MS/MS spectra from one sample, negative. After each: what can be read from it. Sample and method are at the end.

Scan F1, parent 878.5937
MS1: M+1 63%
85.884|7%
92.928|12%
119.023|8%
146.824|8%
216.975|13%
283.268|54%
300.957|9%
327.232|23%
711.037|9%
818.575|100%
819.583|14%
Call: Fragments: 818.575 C47H81NO8P-, 216.975 C3H6O9P-. Ion C49H85NO10P-, likely [M+HCOO]- of C48H84NO8P; structure open. Likely class: Glycerophospholipids. Estimated probability 0.98. Eluted at 712 s. Collision energy 28.

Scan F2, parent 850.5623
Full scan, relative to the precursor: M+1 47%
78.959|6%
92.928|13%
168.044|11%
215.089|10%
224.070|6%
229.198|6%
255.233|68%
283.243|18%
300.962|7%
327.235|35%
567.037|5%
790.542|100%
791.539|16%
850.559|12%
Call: Fragments are those of a phosphatidylcholine. Mass fits PC 16:0_22:6, C46H80NO8P, as [M+HCOO]-. Eluted at 713 s. Collision energy 28.

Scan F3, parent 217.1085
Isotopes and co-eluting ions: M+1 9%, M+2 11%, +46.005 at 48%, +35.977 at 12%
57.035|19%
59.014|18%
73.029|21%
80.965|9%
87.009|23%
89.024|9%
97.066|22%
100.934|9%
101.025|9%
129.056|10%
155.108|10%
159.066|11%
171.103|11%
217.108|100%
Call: Peaks explained: 159.066 C7H11O4-, 97.066 C6H9O-, 87.009 C3H3O3-, 73.029 C3H5O2-, 59.014 C2H3O2-, 57.035 C3H5O-. Composition C10H17O5-; not identified further. Estimated probability 0.99. Eluted at 714 s. Collision energy 28.

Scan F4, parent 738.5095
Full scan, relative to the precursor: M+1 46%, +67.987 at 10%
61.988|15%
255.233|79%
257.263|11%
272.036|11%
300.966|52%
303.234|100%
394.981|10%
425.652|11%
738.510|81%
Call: Composition C41H73NO8P-; not identified further. Likely class: Glycerophospholipids. Estimated probability 1.00. Eluted at 714 s. Collision energy 28.

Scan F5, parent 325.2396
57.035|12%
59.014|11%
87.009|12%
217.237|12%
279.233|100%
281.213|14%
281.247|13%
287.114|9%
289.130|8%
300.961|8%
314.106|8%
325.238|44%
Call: Composition C19H33O4-; not identified further. Estimated probability 0.98. Eluted at 714 s. Collision energy 28.

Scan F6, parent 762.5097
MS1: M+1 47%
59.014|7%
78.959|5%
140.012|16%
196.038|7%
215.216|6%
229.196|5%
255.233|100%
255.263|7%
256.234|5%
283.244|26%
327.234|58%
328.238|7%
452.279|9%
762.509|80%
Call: Assigned ions: 452.279 C21H43NO7P-, 327.234 C22H31O2-, 283.244 C21H31-, 255.233 C16H31O2-, 196.038 C5H11NO5P-, 140.012 C2H7NO4P-. [M-H]- of PE 16:0_22:6, C43H74NO8P (rule-based lipid annotation). Double-bond positions are not determined. Eluted at 715 s. Collision energy 28.

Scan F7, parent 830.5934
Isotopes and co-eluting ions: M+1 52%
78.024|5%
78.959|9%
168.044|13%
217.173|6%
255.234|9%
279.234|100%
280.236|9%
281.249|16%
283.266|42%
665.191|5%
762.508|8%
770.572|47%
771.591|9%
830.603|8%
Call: Fragments are those of a phosphatidylcholine. Mass fits PC 36:2, C44H84NO8P, as [M+HCOO]-. Eluted at 715 s. Collision energy 28.

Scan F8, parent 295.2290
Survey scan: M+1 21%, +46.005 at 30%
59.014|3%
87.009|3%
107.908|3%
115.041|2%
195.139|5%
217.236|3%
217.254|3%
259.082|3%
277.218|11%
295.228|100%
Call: Composition C18H31O3-; not identified further. Likely class: Fatty Acyls. Estimated probability 0.97. Eluted at 716 s. Collision energy 28.

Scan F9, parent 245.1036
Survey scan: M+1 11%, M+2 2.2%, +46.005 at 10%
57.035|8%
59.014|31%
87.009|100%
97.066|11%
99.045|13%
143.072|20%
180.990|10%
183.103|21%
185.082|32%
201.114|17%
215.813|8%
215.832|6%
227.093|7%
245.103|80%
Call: Composition C11H17O6-; not identified further. Estimated probability 1.00. Eluted at 716 s. Collision energy 28.

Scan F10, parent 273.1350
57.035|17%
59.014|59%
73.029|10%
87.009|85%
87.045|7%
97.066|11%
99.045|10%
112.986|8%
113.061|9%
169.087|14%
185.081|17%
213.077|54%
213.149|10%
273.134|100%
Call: Fragment formulas: 213.077 C10H13O5-, 87.009 C3H3O3-, 59.014 C2H3O2-. Composition C13H21O6-; not identified further. Estimated probability 1.00. Eluted at 717 s. Collision energy 28.

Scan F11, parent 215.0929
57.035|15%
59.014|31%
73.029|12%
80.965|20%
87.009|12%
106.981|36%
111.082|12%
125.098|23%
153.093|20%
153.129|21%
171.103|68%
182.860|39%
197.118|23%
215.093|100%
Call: Composition C10H15O5-; not identified further. Estimated probability 1.00. Eluted at 717 s. Collision energy 28.

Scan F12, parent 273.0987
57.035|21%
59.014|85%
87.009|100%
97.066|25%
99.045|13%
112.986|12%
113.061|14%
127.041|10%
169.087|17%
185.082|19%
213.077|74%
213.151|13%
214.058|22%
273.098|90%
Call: Composition C12H17O7-; not identified further. Estimated probability 0.99. Eluted at 718 s. Collision energy 28.

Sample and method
Source: Mus musculus
Acquired on: Thermo Q Exactive HF hybrid Orbitrap
Material: liver
Medium: standard chow diet
Dataset: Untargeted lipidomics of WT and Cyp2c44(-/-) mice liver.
